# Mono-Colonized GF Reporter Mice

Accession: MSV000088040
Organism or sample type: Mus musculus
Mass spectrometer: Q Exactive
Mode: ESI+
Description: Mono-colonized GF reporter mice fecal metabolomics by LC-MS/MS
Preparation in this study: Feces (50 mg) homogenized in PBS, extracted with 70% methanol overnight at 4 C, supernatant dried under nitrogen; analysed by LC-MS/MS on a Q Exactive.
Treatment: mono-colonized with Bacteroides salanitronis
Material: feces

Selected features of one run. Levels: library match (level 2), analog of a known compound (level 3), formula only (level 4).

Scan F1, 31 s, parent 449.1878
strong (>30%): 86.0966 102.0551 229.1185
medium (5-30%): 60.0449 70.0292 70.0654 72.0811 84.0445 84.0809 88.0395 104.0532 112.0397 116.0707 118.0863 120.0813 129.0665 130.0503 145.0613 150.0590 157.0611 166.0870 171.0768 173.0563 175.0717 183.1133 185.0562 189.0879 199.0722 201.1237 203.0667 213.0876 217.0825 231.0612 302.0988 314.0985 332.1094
Ion C17H29N4O10+, likely [M+H]+ of C17H28N4O10; structure open.
Annotated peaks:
- 332.1094 = C12H18N3O8+
- 314.0985 = C12H16N3O7+
- 302.0988 = C11H16N3O7+
- 231.0612 = C8H11N2O6+
- 229.1185 = C10H17N2O4+
- 217.0825 = C8H13N2O5+
- 213.0876 = C9H13N2O4+
- 203.0667 = C7H11N2O5+
- 201.1237 = C9H17N2O3+
- 199.0722 = C8H11N2O4+
- 189.0879 = C7H13N2O4+
- 185.0562 = C7H9N2O4+
- 183.1133 = C9H15N2O2+
- 175.0717 = C6H11N2O4+
- 173.0563 = C6H9N2O4+
- 171.0768 = C7H11N2O3+
- 166.0870 = C9H12NO2+
- 157.0611 = C6H9N2O3+
- 145.0613 = C5H9N2O3+
- 130.0503 = C5H8NO3+
- 129.0665 = C5H9N2O2+
- 120.0813 = C8H10N+
- 118.0863 = C5H12NO2+
- 116.0707 = C5H10NO2+
- 112.0397 = C5H6NO2+
- 102.0551 = C4H8NO2+
- 88.0395 = C3H6NO2+
- 86.0966 = C5H12N+
- 84.0809 = C5H10N+
- 84.0445 = C4H6NO+
- 72.0811 = C4H10N+
- 70.0654 = C4H8N+
- 70.0292 = C3H4NO+
- 60.0449 = C2H6NO+

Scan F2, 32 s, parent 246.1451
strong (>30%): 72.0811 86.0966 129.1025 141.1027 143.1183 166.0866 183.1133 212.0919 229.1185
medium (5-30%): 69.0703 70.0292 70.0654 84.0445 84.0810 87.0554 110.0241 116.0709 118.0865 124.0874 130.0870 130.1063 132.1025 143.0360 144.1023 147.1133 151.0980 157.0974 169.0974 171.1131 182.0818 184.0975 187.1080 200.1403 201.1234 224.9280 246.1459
Ion C10H20N3O4+, likely [M+H]+ of C10H19N3O4; structure open.
Annotated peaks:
- 246.1459 = C10H20N3O4+ precursor
- 229.1185 = C10H17N2O4+ (loss of NH3)
- 201.1234 = C9H17N2O3+ (loss of CH3NO)
- 200.1403 = C9H18N3O2+ (loss of CH2O2)
- 187.1080 = C8H15N2O3+ (loss of C2H5NO)
- 184.0975 = C9H14NO3+ (loss of CH6N2O)
- 183.1133 = C9H15N2O2+ (loss of CH5NO2)
- 182.0818 = C9H12NO3+ (loss of CH8N2O)
- 171.1131 = C8H15N2O2+ (loss of C2H5NO2)
- 169.0974 = C8H13N2O2+ (loss of C2H7NO2)
- 166.0866 = C9H12NO2+ (loss of CH8N2O2)
- 157.0974 = C7H13N2O2+ (loss of C3H7NO2)
- 147.1133 = C6H15N2O2+ (loss of C4H5NO2)
- 144.1023 = C7H14NO2+
- 143.1183 = C7H15N2O+
- 141.1027 = C7H13N2O+
- 132.1025 = C6H14NO2+
- 130.0870 = C6H12NO2+
- 129.1025 = C6H13N2O+
- 124.0874 = C6H10N3+
- 118.0865 = C5H12NO2+
- 116.0709 = C5H10NO2+
- 110.0241 = C5H4NO2+
- 87.0554 = C3H7N2O+
- 86.0966 = C5H12N+
- 84.0810 = C5H10N+
- 84.0445 = C4H6NO+
- 72.0811 = C4H10N+
- 70.0654 = C4H8N+
- 70.0292 = C3H4NO+
- 69.0703 = C5H9+

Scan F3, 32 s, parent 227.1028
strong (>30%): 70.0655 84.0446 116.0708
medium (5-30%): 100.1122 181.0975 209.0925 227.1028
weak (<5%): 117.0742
[M+H]+ of PyroGlu-Pro (C10H14N2O4); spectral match. O=C1CCC(C(=O)N2CCCC2C(=O)O)N1.
Annotated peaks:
- 227.1028 = C10H15N2O4+ precursor
- 209.0925 = C10H13N2O3+ (loss of H2O)
- 181.0975 = C9H13N2O2+ (loss of CH2O2)
- 116.0708 = C5H10NO2+
- 84.0446 = C4H6NO+
- 70.0655 = C4H8N+ pyrrolinium (proline/pyrrolidine immonium)

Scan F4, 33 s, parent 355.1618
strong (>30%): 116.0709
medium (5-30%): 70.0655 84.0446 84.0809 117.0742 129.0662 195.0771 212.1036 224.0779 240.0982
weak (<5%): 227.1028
Ion C15H23N4O6+, likely [M+H]+ of C15H22N4O6; structure open. Likely class: Polypeptides.
Annotated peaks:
- 240.0982 = C10H14N3O4+
- 227.1028 = C10H15N2O4+
- 212.1036 = C9H14N3O3+
- 195.0771 = C9H11N2O3+
- 129.0662 = C5H9N2O2+
- 116.0709 = C5H10NO2+
- 84.0809 = C5H10N+
- 84.0446 = C4H6NO+
- 70.0655 = C4H8N+
Chance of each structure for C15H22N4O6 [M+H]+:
- NC(=O)CCC(NC(=O)C1CCC(=O)N1)C(=O)N1CCCC1C(=O)O (in silico) 0.22
- not listed 0.78

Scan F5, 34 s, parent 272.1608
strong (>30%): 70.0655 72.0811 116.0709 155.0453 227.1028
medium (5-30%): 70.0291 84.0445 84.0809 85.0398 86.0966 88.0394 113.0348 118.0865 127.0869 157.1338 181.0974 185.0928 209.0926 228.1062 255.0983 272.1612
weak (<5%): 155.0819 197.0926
Ion C12H22N3O4+, likely [M+H]+ of C12H21N3O4; structure open.
Annotated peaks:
- 272.1612 = C12H22N3O4+ precursor
- 227.1028 = C10H15N2O4+ (loss of C2H7N)
- 209.0926 = C10H13N2O3+ (loss of C2H9NO)
- 197.0926 = C9H13N2O3+ (loss of C3H9NO)
- 185.0928 = C8H13N2O3+ (loss of C4H9NO)
- 181.0974 = C9H13N2O2+ (loss of C3H9NO2)
- 157.1338 = C8H17N2O+
- 155.0819 = C7H11N2O2+
- 155.0453 = C6H7N2O3+
- 127.0869 = C6H11N2O+
- 118.0865 = C5H12NO2+
- 116.0709 = C5H10NO2+
- 113.0348 = C4H5N2O2+
- 88.0394 = C3H6NO2+
- 86.0966 = C5H12N+
- 85.0398 = C3H5N2O+
- 84.0809 = C5H10N+
- 84.0445 = C4H6NO+
- 72.0811 = C4H10N+
- 70.0655 = C4H8N+
- 70.0291 = C3H4NO+

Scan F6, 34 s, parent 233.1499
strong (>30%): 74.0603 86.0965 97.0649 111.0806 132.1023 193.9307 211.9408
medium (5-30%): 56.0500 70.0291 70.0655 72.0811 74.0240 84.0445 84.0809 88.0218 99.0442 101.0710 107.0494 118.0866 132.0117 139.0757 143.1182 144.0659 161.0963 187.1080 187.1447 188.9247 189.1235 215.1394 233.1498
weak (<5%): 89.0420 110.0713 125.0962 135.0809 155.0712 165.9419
Ion C10H21N2O4+, likely [M+H]+ of C10H20N2O4; structure open. Likely class: Carboxylic acids and derivatives.
Annotated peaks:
- 233.1498 = C10H21N2O4+ precursor
- 215.1394 = C10H19N2O3+ (loss of H2O)
- 189.1235 = C8H17N2O3+ (loss of C2H4O)
- 187.1447 = C9H19N2O2+ (loss of CH2O2)
- 187.1080 = C8H15N2O3+ (loss of C2H6O)
- 155.0712 = C8H11O3+ (loss of C2H10N2O)
- 144.0659 = C6H10NO3+ (loss of C4H11NO)
- 143.1182 = C7H15N2O+ (loss of C3H6O3)
- 139.0757 = C8H11O2+ (loss of C2H10N2O2)
- 135.0809 = C9H11O+ (loss of CH10N2O3)
- 132.1023 = C6H14NO2+
- 125.0962 = C8H13O+
- 118.0866 = C5H12NO2+
- 111.0806 = C7H11O+
- 107.0494 = C7H7O+
- 101.0710 = C4H9N2O+
- 99.0442 = C5H7O2+
- 97.0649 = C6H9O+
- 86.0965 = C5H12N+
- 84.0809 = C5H10N+
- 84.0445 = C4H6NO+
- 74.0603 = C3H8NO+
- 74.0240 = C2H4NO2+
- 72.0811 = C4H10N+
- 70.0655 = C4H8N+
- 70.0291 = C3H4NO+
- 56.0500 = C3H6N+
Chance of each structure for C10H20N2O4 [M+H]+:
- Thr-Ile, CCC(C)C(NC(=O)C(N)C(C)O)C(=O)O 0.07
- Threonylleucine, CC(C)CC(NC(=O)C(N)C(C)O)C(=O)O 0.06
- not listed 0.87

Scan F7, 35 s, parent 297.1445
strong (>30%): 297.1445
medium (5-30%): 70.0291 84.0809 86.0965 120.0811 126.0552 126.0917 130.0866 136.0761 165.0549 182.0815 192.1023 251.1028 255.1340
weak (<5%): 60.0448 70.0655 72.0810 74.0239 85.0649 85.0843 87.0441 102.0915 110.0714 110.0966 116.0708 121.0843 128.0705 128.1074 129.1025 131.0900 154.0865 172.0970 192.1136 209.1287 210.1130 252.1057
Ion C14H21N2O5+, likely [M+H]+ of C14H20N2O5; structure open.
Annotated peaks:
- 297.1445 = C14H21N2O5+ precursor
- 255.1340 = C12H19N2O4+ (loss of C2H2O)
- 251.1028 = C12H15N2O4+ (loss of C2H6O)
- 210.1130 = C11H16NO3+ (loss of C3H5NO2)
- 209.1287 = C11H17N2O2+ (loss of C3H4O3)
- 192.1023 = C11H14NO2+
- 182.0815 = C9H12NO3+
- 172.0970 = C8H14NO3+
- 165.0549 = C9H9O3+
- 154.0865 = C8H12NO2+
- 136.0761 = C8H10NO+
- 130.0866 = C6H12NO2+
- 129.1025 = C6H13N2O+
- 128.1074 = C7H14NO+
- 128.0705 = C6H10NO2+
- 126.0917 = C7H12NO+
- 126.0552 = C6H8NO2+
- 120.0811 = C8H10N+
- 116.0708 = C5H10NO2+
- 110.0966 = C7H12N+
- 102.0915 = C5H12NO+
- 87.0441 = C4H7O2+
- 86.0965 = C5H12N+
- 85.0649 = C5H9O+
- 84.0809 = C5H10N+
- 74.0239 = C2H4NO2+
- 72.0810 = C4H10N+
- 70.0655 = C4H8N+
- 70.0291 = C3H4NO+
- 60.0448 = C2H6NO+
Chance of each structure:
- CC(=O)NC(CCCCn1cc(O)c(=O)cc1C)C(=O)O as [M+H]+ (in silico) 0.07
- CC(=O)NC(CCCC[n+]1cc(O)cc(CO)c1)C(=O)O as [M]+ 0.04
- CC(=O)NC(CCCCn1ccc(=O)c(O)c1C)C(=O)O as [M+H]+ (in silico) 0.04
- not listed 0.85

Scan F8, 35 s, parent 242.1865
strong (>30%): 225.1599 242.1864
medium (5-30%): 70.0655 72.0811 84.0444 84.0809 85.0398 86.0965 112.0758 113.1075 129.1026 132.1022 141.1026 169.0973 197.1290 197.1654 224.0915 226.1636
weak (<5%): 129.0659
Ion C12H24N3O2+, likely [M+H]+ of C12H23N3O2; structure open.
Annotated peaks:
- 242.1864 = C12H24N3O2+ precursor
- 225.1599 = C12H21N2O2+ (loss of NH3)
- 197.1654 = C11H21N2O+ (loss of CH3NO)
- 197.1290 = C10H17N2O2+ (loss of C2H7N)
- 169.0973 = C8H13N2O2+ (loss of C4H11N)
- 141.1026 = C7H13N2O+
- 132.1022 = C6H14NO2+
- 129.1026 = C6H13N2O+
- 129.0659 = C5H9N2O2+
- 113.1075 = C6H13N2+
- 112.0758 = C6H10NO+
- 86.0965 = C5H12N+
- 85.0398 = C3H5N2O+
- 84.0809 = C5H10N+
- 84.0444 = C4H6NO+
- 72.0811 = C4H10N+
- 70.0655 = C4H8N+
Chance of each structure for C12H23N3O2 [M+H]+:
- 3-(4-aminobutyl)-6-(2-methylpropyl)piperazine-2,5-dione, CC(C)CC1NC(=O)C(CCCCN)NC1=O 0.40
- 3-(4-aminobutyl)-6-[(2S)-butan-2-yl]piperazine-2,5-dione, CCC(C)C1NC(=O)C(CCCCN)NC1=O (in silico) 0.10
- not listed 0.50

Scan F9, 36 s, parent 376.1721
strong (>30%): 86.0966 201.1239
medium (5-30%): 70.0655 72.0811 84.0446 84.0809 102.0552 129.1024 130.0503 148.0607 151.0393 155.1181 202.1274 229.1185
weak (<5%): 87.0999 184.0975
Ion C15H26N3O8+, likely [M+H]+ of C15H25N3O8; structure open.
Annotated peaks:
- 229.1185 = C10H17N2O4+
- 201.1239 = C9H17N2O3+
- 184.0975 = C9H14NO3+
- 155.1181 = C8H15N2O+
- 151.0393 = C8H7O3+
- 148.0607 = C5H10NO4+
- 130.0503 = C5H8NO3+
- 129.1024 = C6H13N2O+
- 102.0552 = C4H8NO2+
- 86.0966 = C5H12N+
- 84.0809 = C5H10N+
- 84.0446 = C4H6NO+
- 72.0811 = C4H10N+
- 70.0655 = C4H8N+
Chance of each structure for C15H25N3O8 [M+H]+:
- Asp-Ile-Glu, CCC(C)C(NC(=O)C(N)CC(=O)O)C(=O)NC(CCC(=O)O)C(=O)O 0.07
- Asp-Leu-Glu, CC(C)CC(NC(=O)C(N)CC(=O)O)C(=O)NC(CCC(=O)O)C(=O)O 0.05
- not listed 0.88

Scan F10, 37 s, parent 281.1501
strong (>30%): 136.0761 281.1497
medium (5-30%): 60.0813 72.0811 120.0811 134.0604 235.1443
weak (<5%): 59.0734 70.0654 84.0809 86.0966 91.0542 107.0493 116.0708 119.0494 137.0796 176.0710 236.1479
Composition C14H21N2O4+; not identified further. Likely class: Carboxylic acids and derivatives.
Annotated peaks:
- 281.1497 = C14H21N2O4+ precursor
- 235.1443 = C13H19N2O2+ (loss of CH2O2)
- 176.0710 = C10H10NO2+
- 136.0761 = C8H10NO+
- 134.0604 = C8H8NO+
- 120.0811 = C8H10N+
- 119.0494 = C8H7O+
- 116.0708 = C5H10NO2+
- 107.0493 = C7H7O+
- 91.0542 = C7H7+
- 86.0966 = C5H12N+
- 84.0809 = C5H10N+
- 72.0811 = C4H10N+
- 70.0654 = C4H8N+
- 60.0813 = C3H10N+
Chance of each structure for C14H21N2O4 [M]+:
- C[N+](C)(C)CC(=O)NC(Cc1ccc(O)cc1)C(=O)O 0.30
- not listed 0.70

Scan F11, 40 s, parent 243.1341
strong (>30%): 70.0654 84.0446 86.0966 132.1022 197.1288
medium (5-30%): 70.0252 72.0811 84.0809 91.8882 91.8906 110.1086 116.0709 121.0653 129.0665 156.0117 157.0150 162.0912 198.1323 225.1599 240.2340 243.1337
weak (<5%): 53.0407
Level 3: related to the [M+H]+ ion of Pyroglutamylvaline, CC(C)C(NC(=O)C1CCC(=O)N1)C(=O)O, with +CH2 (+14.0157 Da). 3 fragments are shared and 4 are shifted. Formula C11H18N2O4, [M+H]+. Treat the relationship as a lead only.
Annotated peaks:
- 243.1337 = C11H19N2O4+ precursor
- 197.1288 = C10H17N2O2+ (loss of CH2O2)
- 132.1022 = C6H14NO2+
- 129.0665 = C5H9N2O2+
- 116.0709 = C5H10NO2+
- 86.0966 = C5H12N+
- 84.0809 = C5H10N+
- 84.0446 = C4H6NO+
- 72.0811 = C4H10N+
- 70.0654 = C4H8N+

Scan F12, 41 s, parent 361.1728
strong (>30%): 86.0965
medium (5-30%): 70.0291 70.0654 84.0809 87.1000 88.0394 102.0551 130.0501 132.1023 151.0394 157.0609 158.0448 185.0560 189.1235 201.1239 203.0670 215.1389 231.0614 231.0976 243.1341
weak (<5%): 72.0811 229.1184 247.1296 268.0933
Ion C14H25N4O7+, likely [M+H]+ of C14H24N4O7; structure open.
Annotated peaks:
- 268.0933 = C11H14N3O5+ (loss of C3H11NO2)
- 247.1296 = C10H19N2O5+
- 243.1341 = C11H19N2O4+
- 231.0976 = C9H15N2O5+
- 231.0614 = C8H11N2O6+
- 229.1184 = C10H17N2O4+
- 215.1389 = C10H19N2O3+
- 203.0670 = C7H11N2O5+
- 201.1239 = C9H17N2O3+
- 189.1235 = C8H17N2O3+
- 185.0560 = C7H9N2O4+
- 158.0448 = C6H8NO4+
- 157.0609 = C6H9N2O3+
- 151.0394 = C8H7O3+
- 132.1023 = C6H14NO2+
- 130.0501 = C5H8NO3+
- 102.0551 = C4H8NO2+
- 88.0394 = C3H6NO2+
- 86.0965 = C5H12N+
- 84.0809 = C5H10N+
- 72.0811 = C4H10N+
- 70.0654 = C4H8N+
- 70.0291 = C3H4NO+

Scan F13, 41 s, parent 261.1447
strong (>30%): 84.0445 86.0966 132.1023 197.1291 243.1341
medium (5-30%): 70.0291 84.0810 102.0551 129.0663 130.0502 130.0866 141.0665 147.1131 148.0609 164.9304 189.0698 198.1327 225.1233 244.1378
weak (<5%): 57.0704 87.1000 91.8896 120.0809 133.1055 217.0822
Ion C11H21N2O5+, likely [M+H]+ of C11H20N2O5; structure open. Likely class: Carboxylic acids and derivatives.
Annotated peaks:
- 243.1341 = C11H19N2O4+ (loss of H2O)
- 225.1233 = C11H17N2O3+ (loss of 2 H2O)
- 217.0822 = C8H13N2O5+ (loss of C3H8)
- 197.1291 = C10H17N2O2+ (loss of CH2O2 + H2O)
- 148.0609 = C5H10NO4+
- 147.1131 = C6H15N2O2+
- 141.0665 = C6H9N2O2+
- 132.1023 = C6H14NO2+
- 130.0866 = C6H12NO2+
- 130.0502 = C5H8NO3+
- 129.0663 = C5H9N2O2+
- 120.0809 = C8H10N+
- 102.0551 = C4H8NO2+
- 86.0966 = C5H12N+
- 84.0810 = C5H10N+
- 84.0445 = C4H6NO+
- 70.0291 = C3H4NO+
- 57.0704 = C4H9+
Chance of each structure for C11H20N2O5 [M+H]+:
- Glu-Leu, CC(C)CC(NC(=O)C(N)CCC(=O)O)C(=O)O 0.19
- glutamylisoleucine, CCC(C)C(NC(=O)C(N)CCC(=O)O)C(=O)O 0.10
- not listed 0.71

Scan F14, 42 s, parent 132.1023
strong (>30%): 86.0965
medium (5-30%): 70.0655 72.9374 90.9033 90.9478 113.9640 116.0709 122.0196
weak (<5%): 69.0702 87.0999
Composition C6H14NO2+; not identified further. Possibly formed in the source.
Annotated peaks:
- 116.0709 = C5H10NO2+ (loss of CH4)
- 86.0965 = C5H12N+ (loss of CH2O2)
- 70.0655 = C4H8N+ (loss of C2H6O2)
- 69.0702 = C5H9+ (loss of CH5NO2)

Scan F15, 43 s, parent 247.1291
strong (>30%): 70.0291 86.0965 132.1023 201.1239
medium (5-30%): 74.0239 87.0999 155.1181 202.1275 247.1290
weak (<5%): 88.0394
Ion C10H19N2O5+, likely [M+H]+ of C10H18N2O5; structure open.
Annotated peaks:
- 247.1290 = C10H19N2O5+ precursor
- 201.1239 = C9H17N2O3+ (loss of CH2O2)
- 155.1181 = C8H15N2O+ (loss of C2H4O4)
- 132.1023 = C6H14NO2+
- 88.0394 = C3H6NO2+
- 86.0965 = C5H12N+
- 74.0239 = C2H4NO2+
- 70.0291 = C3H4NO+
Chance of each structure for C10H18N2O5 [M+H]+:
- beta-Aspartylleucine, CC(C)CC(NC(=O)CC(N)C(=O)O)C(=O)O 0.43
- Asp-Ile, CCC(C)C(NC(=O)C(N)CC(=O)O)C(=O)O 0.03
- not listed 0.54

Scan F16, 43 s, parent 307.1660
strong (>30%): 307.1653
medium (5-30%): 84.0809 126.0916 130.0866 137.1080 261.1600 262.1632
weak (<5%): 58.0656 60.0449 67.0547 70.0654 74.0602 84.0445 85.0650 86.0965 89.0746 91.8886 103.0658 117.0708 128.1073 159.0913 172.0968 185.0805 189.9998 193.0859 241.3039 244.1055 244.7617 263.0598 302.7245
Composition C16H23N2O4+; not identified further.
Annotated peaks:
- 307.1653 = C16H23N2O4+ precursor
- 261.1600 = C15H21N2O2+ (loss of CH2O2)
- 193.0859 = C11H13O3+
- 185.0805 = C9H13O4+
- 172.0968 = C8H14NO3+
- 159.0913 = C10H11N2+
- 137.1080 = C8H13N2+
- 130.0866 = C6H12NO2+
- 128.1073 = C7H14NO+
- 126.0916 = C7H12NO+
- 117.0708 = C9H9+
- 86.0965 = C5H12N+
- 85.0650 = C5H9O+
- 84.0809 = C5H10N+
- 84.0445 = C4H6NO+
- 74.0602 = C3H8NO+
- 70.0654 = C4H8N+
- 67.0547 = C5H7+
- 60.0449 = C2H6NO+
- 58.0656 = C3H8N+

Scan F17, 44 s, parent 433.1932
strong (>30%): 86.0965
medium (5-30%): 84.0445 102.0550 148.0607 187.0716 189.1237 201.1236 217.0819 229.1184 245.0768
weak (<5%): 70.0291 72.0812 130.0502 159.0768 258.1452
Ion C17H29N4O9+, likely [M+H]+ of C17H28N4O9; structure open.
Annotated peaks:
- 258.1452 = C11H20N3O4+
- 245.0768 = C9H13N2O6+
- 229.1184 = C10H17N2O4+
- 217.0819 = C8H13N2O5+
- 201.1236 = C9H17N2O3+
- 189.1237 = C8H17N2O3+
- 187.0716 = C7H11N2O4+
- 159.0768 = C6H11N2O3+
- 148.0607 = C5H10NO4+
- 130.0502 = C5H8NO3+
- 102.0550 = C4H8NO2+
- 86.0965 = C5H12N+
- 84.0445 = C4H6NO+
- 72.0812 = C4H10N+
- 70.0291 = C3H4NO+

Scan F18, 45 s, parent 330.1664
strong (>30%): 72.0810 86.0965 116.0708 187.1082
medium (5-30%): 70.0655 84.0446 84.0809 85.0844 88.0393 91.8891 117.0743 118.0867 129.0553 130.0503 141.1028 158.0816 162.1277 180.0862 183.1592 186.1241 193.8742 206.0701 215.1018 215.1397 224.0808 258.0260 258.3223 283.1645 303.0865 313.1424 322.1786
Ion C14H24N3O6+, likely [M+H]+ of C14H23N3O6; structure open.
Annotated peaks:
- 215.1397 = C10H19N2O3+
- 187.1082 = C8H15N2O3+
- 186.1241 = C8H16N3O2+
- 180.0862 = C6H14NO5+
- 162.1277 = C11H16N+
- 158.0816 = C7H12NO3+
- 141.1028 = C7H13N2O+
- 130.0503 = C5H8NO3+
- 129.0553 = C6H9O3+
- 118.0867 = C5H12NO2+
- 116.0708 = C5H10NO2+
- 88.0393 = C3H6NO2+
- 86.0965 = C5H12N+
- 84.0809 = C5H10N+
- 84.0446 = C4H6NO+
- 72.0810 = C4H10N+
- 70.0655 = C4H8N+
